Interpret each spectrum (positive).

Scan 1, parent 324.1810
major (above 50% of base peak) at m/z 261.149 [C16H21O3+ loss of CH5NO2]	307.155 [C17H23O5+ loss of NH3].
moderate (10-50%) at m/z 121.101 [C9H13+]	151.039 [C8H7O3+]	243.138 [C16H19O2+ loss of CH7NO3]	289.144 [C17H21O4+ loss of H2O + NH3]	324.182 [precursor].
minor (below 10%) at m/z 109.101 [C8H13+]	215.143 [C15H19O+]	217.159 [C15H21O+]	219.175 [C15H23O+]	283.130	289.180	307.188.
Which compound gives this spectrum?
Ion C17H26NO5+, likely [M+NH4]+ of C17H22O5; structure open. RT 6.9 min.

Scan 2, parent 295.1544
major (above 50% of base peak) at m/z 121.101 [C9H13+]	231.138 [C15H19O2+ loss of CH2O2 + H2O]	259.133 [C16H19O3+ loss of 2 H2O]	277.144 [C16H21O4+ loss of H2O]	295.153 [precursor].
moderate (10-50%) at m/z 97.029 [C5H5O2+]	107.086 [C8H11+]	111.044 [C6H7O2+]	119.086 [C9H11+]	129.055 [C6H9O3+]	161.133 [C12H17+]	173.096 [C12H13O+]	175.112 [C12H15O+]	185.133 [C14H17+]	189.128 [C13H17O+]	191.107 [C12H15O2+]	203.143 [C14H19O+ loss of C2H4O4]	207.138 [C13H19O2+ loss of C3H4O3]	213.128 [C15H17O+ loss of CH6O4]	217.123 [C14H17O2+ loss of C2H6O3]	237.110	249.149 [C15H21O3+ loss of CH2O2].
Identity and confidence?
Ion C16H23O5+, likely [M+H]+ of C16H22O5; structure open. RT 6.9 min.

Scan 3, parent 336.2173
major (above 50% of base peak) at m/z 290.212 [C18H28NO2+ loss of CH2O2]	318.207 [C19H28NO3+ loss of H2O]	336.218 [precursor].
moderate (10-50%) at m/z 105.070 [C8H9+]	107.086 [C8H11+]	142.123 [C8H16NO+]	262.217 [C17H28NO+ loss of C2H2O3]	272.201 [C18H26NO+ loss of CH2O2 + H2O]	300.196 [C19H26NO2+ loss of 2 H2O]	301.143	319.155.
minor (below 10%) at m/z 119.086 [C9H11+]	124.112 [C8H14N+]	149.096 [C10H13O+]	255.138 [C17H19O2+ loss of C2H11NO2]	273.149 [C17H21O3+ loss of C2H9NO]	283.133	308.222 [C18H30NO3+ loss of CO]	318.176.
What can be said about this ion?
Ion formula C19H30NO4+; adduct and structure open. RT 6.8 min.

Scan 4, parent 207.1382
major (above 50% of base peak) at m/z 121.101 [C9H13+ loss of C4H6O2].
moderate (10-50%) at m/z 105.070 [C8H9+]	107.086 [C8H11+]	109.065 [C7H9O+ loss of C6H10O]	119.086 [C9H11+ loss of C4H8O2]	123.081	133.101 [C10H13+ loss of C3H6O2]	137.060 [C8H9O2+ loss of C5H10]	147.081 [C10H11O+ loss of C3H8O]	147.117 [C11H15+ loss of C2H4O2]	149.060 [C9H9O2+ loss of C4H10]	149.096 [C10H13O+ loss of C3H6O]	161.096 [C11H13O+ loss of C2H6O]	161.133 [C12H17+ loss of CH2O2]	165.091 [C10H13O2+ loss of C3H6]	165.128 [C11H17O+ loss of C2H2O]	189.091	189.128 [C13H17O+ loss of H2O]	207.138 [precursor].
minor (below 10%) at m/z 93.070 [C7H9+]	137.096 [C9H13O+ loss of C4H6O]	175.075.
What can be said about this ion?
Ion formula C13H19O2+; adduct and structure open. RT 6.6 min.

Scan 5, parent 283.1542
major (above 50% of base peak) at m/z 113.060 [C6H9O2+]	125.096 [C8H13O+]	181.086 [C10H13O3+]	223.133 [C13H19O3+ loss of C2H4O2]	265.143 [C15H21O4+ loss of H2O].
moderate (10-50%) at m/z 107.086 [C8H11+]	111.080 [C7H11O+]	113.096 [C7H13O+]	123.080	153.091 [C9H13O2+]	155.107 [C9H15O2+]	161.096 [C11H13O+]	163.112 [C11H15O+]	177.127 [C12H17O+]	181.122 [C11H17O2+]	205.123 [C13H17O2+ loss of C2H6O3]	207.102 [C12H15O3+ loss of C3H8O2]	219.138 [C14H19O2+ loss of CH2O2 + H2O]	225.112 [C12H17O4+ loss of C3H6O]	247.133 [C15H19O3+ loss of 2 H2O]	265.180	283.154 [precursor].
What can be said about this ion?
Ion formula C15H23O5+; adduct and structure open. RT 6.6 min.

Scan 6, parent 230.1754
major (above 50% of base peak) at m/z 212.165 [C12H22NO2+ loss of H2O].
moderate (10-50%) at m/z 149.133 [C11H17+ loss of CH7NO3]	166.159 [C11H20N+ loss of CH2O2 + H2O].
minor (below 10%) at m/z 81.070 [C6H9+]	83.086 [C6H11+]	93.070 [C7H9+]	107.086 [C8H11+]	111.080 [C7H11O+]	121.101 [C9H13+]	135.081 [C9H11O+ loss of C3H13NO2]	153.091 [C9H13O2+ loss of C3H11NO]	167.143 [C11H19O+ loss of CH5NO2]	184.170 [C11H22NO+ loss of CH2O2]	194.154 [C12H20NO+ loss of 2 H2O]	195.138 [C12H19O2+ loss of H2O + NH3].
Best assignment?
Ion C12H24NO3+, likely [M+H]+ of C12H23NO3; structure open. Likely class: Fatty Acyls. RT 6.6 min.
Ranked candidates for C12H23NO3 [M+H]+: 12-amino-12-oxododecanoic acid, NC(=O)CCCCCCCCCCC(=O)O (in silico) (21%); none of these (79%)

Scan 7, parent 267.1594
major (above 50% of base peak) at m/z 109.101 [C8H13+]	111.044 [C6H7O2+]	209.117 [C12H17O3+ loss of C3H6O].
moderate (10-50%) at m/z 93.070 [C7H9+]	95.086 [C7H11+]	99.081 [C6H11O+]	109.065 [C7H9O+]	119.086 [C9H11+]	121.101 [C9H13+]	133.101 [C10H13+]	135.117 [C10H15+]	145.101 [C11H13+]	161.133 [C12H17+]	163.112 [C11H15O+]	173.096 [C12H13O+ loss of C3H10O3]	181.122 [C11H17O2+ loss of C4H6O2]	189.127 [C13H17O+ loss of C2H6O3]	191.107 [C12H15O2+ loss of C3H8O2]	207.138 [C13H19O2+ loss of C2H4O2]	221.118 [C13H17O3+ loss of C2H6O]	249.149 [C15H21O3+ loss of H2O]	267.159 [precursor].
Which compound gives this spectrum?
Ion formula C15H23O4+; adduct and structure open. RT 6.7 min.

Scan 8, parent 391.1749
major (above 50% of base peak) at m/z 149.024 [C8H5O3+]	391.175 [precursor].
moderate (10-50%) at m/z 327.159 [C20H23O4+ loss of CH2O2 + H2O]	373.164 [C21H25O6+ loss of H2O]	373.202.
minor (below 10%) at m/z 95.086 [C7H11+]	107.086 [C8H11+]	109.065 [C7H9O+]	119.086 [C9H11+]	123.080	167.034 [C8H7O4+]	171.117 [C13H15+]	183.117 [C14H15+]	267.138 [C18H19O2+]	281.154 [C19H21O2+]	285.149 [C18H21O3+]	309.149 [C20H21O3+ loss of CH6O4]	313.143 [C19H21O4+ loss of C2H6O3]	327.196	345.170 [C20H25O5+ loss of CH2O2]	355.153 [C21H23O5+ loss of 2 H2O]	355.192.
Annotation?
Ion formula C21H27O7+; adduct and structure open. RT 6.8 min.

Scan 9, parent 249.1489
major (above 50% of base peak) at m/z 249.148 [precursor].
moderate (10-50%) at m/z 91.054 [C7H7+]	119.086 [C9H11+]	159.117 [C12H15+ loss of C3H6O3]	189.127 [C13H17O+ loss of C2H4O2]	203.107 [C13H15O2+ loss of C2H6O]	203.143 [C14H19O+ loss of CH2O2]	207.113	213.128 [C15H17O+ loss of 2 H2O]	231.114	231.139 [C15H19O2+ loss of H2O].
minor (below 10%) at m/z 111.044 [C6H7O2+]	133.101 [C10H13+]	145.101 [C11H13+]	147.081 [C10H11O+]	161.096 [C11H13O+ loss of C4H8O2]	175.075 [C11H11O2+ loss of C4H10O]	175.112 [C12H15O+ loss of C3H6O2]	185.133 [C14H17+ loss of CH2O2 + H2O]	189.106	191.107 [C12H15O2+ loss of C3H6O]	231.103.
What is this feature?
Ion C15H21O3+, likely [M+H]+ of C15H20O3; structure open. RT 6.7 min.

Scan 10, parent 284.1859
major (above 50% of base peak) at m/z 209.117 [C12H17O3+ loss of C3H9NO]	267.159 [C15H23O4+ loss of NH3].
moderate (10-50%) at m/z 93.070 [C7H9+]	99.081 [C6H11O+]	109.101 [C8H13+]	111.044 [C6H7O2+]	121.101 [C9H13+]	173.096 [C12H13O+]	181.122 [C11H17O2+]	189.128 [C13H17O+ loss of C2H9NO3]	191.107 [C12H15O2+ loss of C3H11NO2]	207.138 [C13H19O2+ loss of C2H7NO2]	249.149 [C15H21O3+ loss of H2O + NH3].
minor (below 10%) at m/z 95.086 [C7H11+]	109.065 [C7H9O+]	135.117 [C10H15+]	145.101 [C11H13+]	155.107 [C9H15O2+]	161.133 [C12H17+]	163.112 [C11H15O+]	213.128 [C15H17O+ loss of H9NO3]	231.138 [C15H19O2+ loss of 2 H2O + NH3].
Identity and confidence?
Ion C15H26NO4+, likely [M+NH4]+ of C15H22O4; structure open. RT 6.7 min.

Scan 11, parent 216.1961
major (above 50% of base peak) at m/z 83.086 [C6H11+]	163.148 [C12H19+ loss of 2 H2O + NH3]	181.159 [C12H21O+ loss of H2O + NH3].
moderate (10-50%) at m/z 81.070 [C6H9+]	93.070 [C7H9+]	95.086 [C7H11+]	97.065 [C6H9O+]	97.101 [C7H13+]	107.086 [C8H11+]	109.101 [C8H13+]	111.081 [C7H11O+]	121.101 [C9H13+ loss of C3H13NO2]	123.080	124.084	125.096	135.117 [C10H15+ loss of C2H11NO2]	139.112 [C9H15O+ loss of C3H11NO]	174.055	181.123	198.186 [C12H24NO+ loss of H2O]	199.132	216.197 [precursor].
Which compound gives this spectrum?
Ion formula C12H26NO2+; adduct and structure open. RT 6.8 min.

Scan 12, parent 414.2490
major (above 50% of base peak) at m/z 165.091 [C10H13O2+]	183.102 [C10H15O3+].
moderate (10-50%) at m/z 83.049 [C5H7O+]	95.049 [C6H7O+]	95.086 [C7H11+]	97.065 [C6H9O+]	107.086 [C8H11+]	109.065 [C7H9O+]	121.101 [C9H13+]	123.080	125.060 [C7H9O2+]	137.096 [C9H13O+]	139.112 [C9H15O+]	140.107 [C8H14NO+]	143.070 [C7H11O3+]	179.107 [C11H15O2+]	179.143 [C12H19O+]	201.112 [C10H17O4+]	207.102 [C12H15O3+]	214.144 [C11H20NO3+]	285.185 [C19H25O2+]	303.196 [C19H27O3+].
Which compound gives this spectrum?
Ion C21H36NO7+, likely [M+H]+ of C21H35NO7; structure open. RT 6.9 min.

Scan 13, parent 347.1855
major (above 50% of base peak) at m/z 347.184 [precursor].
moderate (10-50%) at m/z 283.169 [C19H23O2+ loss of CH2O2 + H2O]	301.144 [C18H21O4+ loss of C2H6O]	301.181 [C19H25O3+ loss of CH2O2]	311.164 [C20H23O3+ loss of 2 H2O]	329.138	329.175 [C20H25O4+ loss of H2O].
minor (below 10%) at m/z 119.086 [C9H11+]	157.102 [C12H13+]	159.117 [C12H15+]	171.117 [C13H15+]	183.116 [C14H15+]	187.112 [C13H15O+]	199.111 [C14H15O+]	213.128 [C15H17O+]	227.107 [C15H15O2+]	241.123 [C16H17O2+]	255.140	255.175 [C18H23O+ loss of C2H4O4]	269.153 [C18H21O2+ loss of C2H6O3]	283.134 [C18H19O3+ loss of C2H8O2]	287.164 [C18H23O3+ loss of C2H4O2].
What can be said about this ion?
Ion formula C20H27O5+; adduct and structure open. RT 6.8 min.

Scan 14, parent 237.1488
major (above 50% of base peak) at m/z 237.148 [precursor].
moderate (10-50%) at m/z 159.117 [C12H15+ loss of C2H6O3]	163.076 [C10H11O2+ loss of C4H10O]	177.091 [C11H13O2+ loss of C3H8O]	177.127 [C12H17O+ loss of C2H4O2]	191.107 [C12H15O2+ loss of C2H6O]	219.138 [C14H19O2+ loss of H2O].
minor (below 10%) at m/z 107.086 [C8H11+]	109.065 [C7H9O+]	121.029 [C7H5O2+]	121.101 [C9H13+]	131.085 [C10H11+]	133.101 [C10H13+]	135.081 [C9H11O+]	139.075 [C8H11O2+ loss of C6H10O]	145.101 [C11H13+ loss of C3H8O3]	149.096 [C10H13O+ loss of C4H8O2]	173.133 [C13H17+ loss of CH2O2 + H2O]	181.086 [C10H13O3+ loss of C4H8]	191.143 [C13H19O+ loss of CH2O2]	195.102 [C11H15O3+ loss of C3H6]	219.102.
Which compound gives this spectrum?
Ion C14H21O3+, likely [M+H]+ of C14H20O3; structure open. RT 6.7 min.

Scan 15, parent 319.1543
major (above 50% of base peak) at m/z 319.153 [precursor].
moderate (10-50%) at m/z 145.101 [C11H13+]	157.101 [C12H13+]	171.117 [C13H15+]	177.091 [C11H13O2+]	191.107 [C12H15O2+]	213.127 [C15H17O+]	227.144 [C16H19O+ loss of C2H4O4]	237.110	241.122 [C16H17O2+ loss of C2H6O3]	255.138 [C17H19O2+ loss of CH2O2 + H2O]	259.133 [C16H19O3+ loss of C2H4O2]	273.149 [C17H21O3+ loss of CH2O2]	283.133 [C18H19O3+ loss of 2 H2O]	301.144 [C18H21O4+ loss of H2O]	301.180.
minor (below 10%) at m/z 107.086 [C8H11+]	131.085 [C10H11+]	159.117 [C12H15+]	185.133 [C14H17+]	205.086 [C12H13O3+]	231.138 [C15H19O2+ loss of C3H4O3].
Annotation?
Ion formula C18H23O5+; adduct and structure open. Possibly formed in the source. RT 6.6 min.

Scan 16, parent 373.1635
major (above 50% of base peak) at m/z 373.163 [precursor].
moderate (10-50%) at m/z 355.154 [C21H23O5+ loss of H2O].
minor (below 10%) at m/z 105.070 [C8H9+]	107.086 [C8H11+]	109.065 [C7H9O+]	119.085 [C9H11+]	121.101 [C9H13+]	123.081	135.081 [C9H11O+]	145.101 [C11H13+]	159.117 [C12H15+]	161.096 [C11H13O+]	211.112 [C15H15O+]	267.137 [C18H19O2+]	281.155 [C19H21O2+ loss of C2H4O4]	309.149 [C20H21O3+ loss of CH2O2 + H2O]	309.181	323.766	327.159 [C20H23O4+ loss of CH2O2]	329.174 [C20H25O4+ loss of CO2]	337.180	355.190.
Best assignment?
Ion formula C21H25O6+; adduct and structure open. Possibly formed in the source. RT 6.8 min.

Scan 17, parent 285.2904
major (above 50% of base peak) at m/z 285.290 [precursor].
moderate (10-50%) at m/z 100.112 [C6H14N+]	226.217 [C14H28NO+ loss of C3H9N].
minor (below 10%) at m/z 268.163.
Best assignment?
Ion formula C17H37N2O+; adduct and structure open. RT 6.7 min.

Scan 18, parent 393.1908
major (above 50% of base peak) at m/z 393.189 [precursor].
moderate (10-50%) at m/z 107.085 [C8H11+]	109.065 [C7H9O+]	119.086 [C9H11+]	145.101 [C11H13+]	149.096 [C10H13O+]	157.102 [C12H13+]	171.117 [C13H15+]	197.133 [C15H17+]	269.154 [C18H21O2+]	283.169 [C19H23O2+]	311.164 [C20H23O3+ loss of CH6O4]	315.159 [C19H23O4+ loss of C2H6O3]	329.138 [C19H21O5+ loss of C2H8O2]	329.175 [C20H25O4+ loss of CH2O2 + H2O]	333.169 [C19H25O5+ loss of C2H4O2]	347.186 [C20H27O5+ loss of CH2O2]	357.170 [C21H25O5+ loss of 2 H2O]	358.170	375.139	375.182 [C21H27O6+ loss of H2O]	376.183.
Identity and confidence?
Ion C21H29O7+, likely [M+H]+ of C21H28O7; structure open. Likely class: Prenol lipids. RT 7.0 min.

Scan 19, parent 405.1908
major (above 50% of base peak) at m/z 405.190 [precursor].
moderate (10-50%) at m/z 117.070 [C9H9+]	323.164 [C21H23O3+ loss of CH6O4]	341.175 [C21H25O4+ loss of CH2O2 + H2O]	359.186 [C21H27O5+ loss of CH2O2]	369.170 [C22H25O5+ loss of 2 H2O]	387.181 [C22H27O6+ loss of H2O].
minor (below 10%) at m/z 93.070 [C7H9+]	95.086 [C7H11+]	105.070 [C8H9+]	107.086 [C8H11+]	109.065 [C7H9O+]	119.086 [C9H11+]	123.081	133.101 [C10H13+]	145.101 [C11H13+]	159.081 [C11H11O+]	281.154 [C19H21O2+]	295.169 [C20H23O2+]	313.180 [C20H25O3+ loss of C2H4O4]	345.171 [C20H25O5+ loss of C2H4O2]	351.159 [C22H23O4+ loss of 3 H2O].
Annotation?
Ion C22H29O7+, likely [M+H]+ of C22H28O7; structure open. RT 6.9 min.

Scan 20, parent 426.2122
major (above 50% of base peak) at m/z 345.170 [C20H25O5+ loss of CH7NO3]	373.163	391.175 [C21H27O7+ loss of H2O + NH3]	408.231	409.187 [C21H29O8+ loss of NH3].
moderate (10-50%) at m/z 97.065 [C6H9O+]	109.065 [C7H9O+]	119.086 [C9H11+]	173.096 [C12H13O+]	299.165 [C19H23O3+]	313.143 [C19H21O4+]	317.175 [C19H25O4+]	327.159 [C20H23O4+ loss of CH9NO4]	331.154 [C19H23O5+ loss of C2H9NO3]	345.208	349.166 [C19H25O6+ loss of C2H7NO2]	355.154 [C21H23O5+ loss of H9NO3]	363.181 [C20H27O6+ loss of CH5NO2]	373.209 [C18H31NO7+•]	377.160 [C20H25O7+ loss of CH7NO]	385.163	391.215.
Identity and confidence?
Ion formula C21H32NO8+; adduct and structure open. RT 6.8 min.

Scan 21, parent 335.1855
major (above 50% of base peak) at m/z 317.175 [C19H25O4+ loss of H2O]	335.184 [precursor].
moderate (10-50%) at m/z 107.086 [C8H11+]	109.065 [C7H9O+]	119.086 [C9H11+]	145.101 [C11H13+]	161.096 [C11H13O+]	171.117 [C13H15+]	187.112 [C13H15O+]	197.133 [C15H17+]	215.108 [C14H15O2+]	225.128 [C16H17O+]	229.123 [C15H17O2+]	243.138 [C16H19O2+ loss of C3H8O3]	257.154 [C17H21O2+ loss of C2H6O3]	271.133 [C17H19O3+ loss of C2H8O2]	271.169 [C18H23O2+ loss of CH2O2 + H2O]	289.144 [C17H21O4+ loss of C2H6O]	289.180 [C18H25O3+ loss of CH2O2]	299.128	299.164 [C19H23O3+ loss of 2 H2O]	317.138.
What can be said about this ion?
Ion formula C19H27O5+; adduct and structure open. RT 7.0 min.

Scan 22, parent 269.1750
major (above 50% of base peak) at m/z 111.044 [C6H7O2+]	121.101 [C9H13+]	123.117 [C9H15+]	135.117 [C10H15+]	163.112 [C11H15O+]	191.107 [C12H15O2+ loss of C3H10O2]	205.122 [C13H17O2+ loss of C2H8O2]	209.117 [C12H17O3+ loss of C3H8O].
moderate (10-50%) at m/z 81.070 [C6H9+]	95.086 [C7H11+]	107.086 [C8H11+]	109.065 [C7H9O+]	109.101 [C8H13+]	123.080	145.101 [C11H13+]	173.096 [C12H13O+ loss of C3H12O3]	181.122 [C11H17O2+ loss of C4H8O2]	223.133 [C13H19O3+ loss of C2H6O]	233.117	233.154 [C15H21O2+ loss of 2 H2O]	251.128	251.165.
Identity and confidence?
Ion formula C15H25O4+; adduct and structure open. RT 6.7 min.

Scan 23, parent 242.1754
major (above 50% of base peak) at m/z 181.122 [C11H17O2+ loss of C2H7NO].
moderate (10-50%) at m/z 111.044 [C6H7O2+]	125.060 [C7H9O2+]	135.117 [C10H15+]	145.101 [C11H13+ loss of C2H11NO3]	163.112 [C11H15O+ loss of C2H9NO2].
minor (below 10%) at m/z 95.086 [C7H11+]	107.086 [C8H11+]	135.081	153.128 [C10H17O+ loss of C3H7NO2]	206.154 [C13H20NO+ loss of 2 H2O]	224.165 [C13H22NO2+ loss of H2O]	242.173 [precursor].
Identity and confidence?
Ion formula C13H24NO3+; adduct and structure open. RT 6.9 min.

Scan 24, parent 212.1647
major (above 50% of base peak) at m/z 149.133 [C11H17+ loss of CH5NO2]	166.159 [C11H20N+ loss of CH2O2]	212.164 [precursor].
moderate (10-50%) at m/z 79.054 [C6H7+]	81.070 [C6H9+]	83.086 [C6H11+]	93.070 [C7H9+]	95.086 [C7H11+]	97.065 [C6H9O+]	107.086 [C8H11+]	111.081 [C7H11O+]	121.101 [C9H13+ loss of C3H9NO2]	131.086 [C10H11+ loss of C2H11NO2]	133.101 [C10H13+ loss of C2H9NO2]	135.117 [C10H15+ loss of C2H7NO2]	159.117 [C12H15+ loss of 2 H2O + NH3]	167.143 [C11H19O+ loss of CH3NO]	177.127 [C12H17O+ loss of H2O + NH3]	184.170 [C11H22NO+ loss of CO]	195.138 [C12H19O2+ loss of NH3].
minor (below 10%) at m/z 109.101 [C8H13+]	194.154 [C12H20NO+ loss of H2O].
What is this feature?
Ion formula C12H22NO2+; adduct and structure open. RT 6.6 min.

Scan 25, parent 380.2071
major (above 50% of base peak) at m/z 345.170 [C20H25O5+ loss of H2O + NH3]	363.181 [C20H27O6+ loss of NH3].
moderate (10-50%) at m/z 97.065 [C6H9O+]	217.123 [C14H17O2+]	233.118 [C14H17O3+]	257.154 [C17H21O2+]	267.139 [C18H19O2+]	271.169 [C18H23O2+]	281.154 [C19H21O2+ loss of CH9NO4]	285.149 [C18H21O3+ loss of C2H9NO3]	299.164 [C19H23O3+ loss of CH7NO3]	303.158	309.149 [C20H21O3+ loss of H9NO3]	317.139 [C18H21O5+ loss of C2H9NO]	317.175 [C19H25O4+ loss of CH5NO2]	327.159 [C20H23O4+ loss of 2 H2O + NH3]	345.133	363.143	380.210 [precursor].
minor (below 10%) at m/z 107.086 [C8H11+]	299.128 [C18H19O4+ loss of C2H11NO2]	327.196.
What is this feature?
Ion C20H30NO6+, likely [M+NH4]+ of C20H26O6; structure open. RT 6.9 min.

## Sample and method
Source given for the study: environmental samples
MS platform: Q Exactive
Extract: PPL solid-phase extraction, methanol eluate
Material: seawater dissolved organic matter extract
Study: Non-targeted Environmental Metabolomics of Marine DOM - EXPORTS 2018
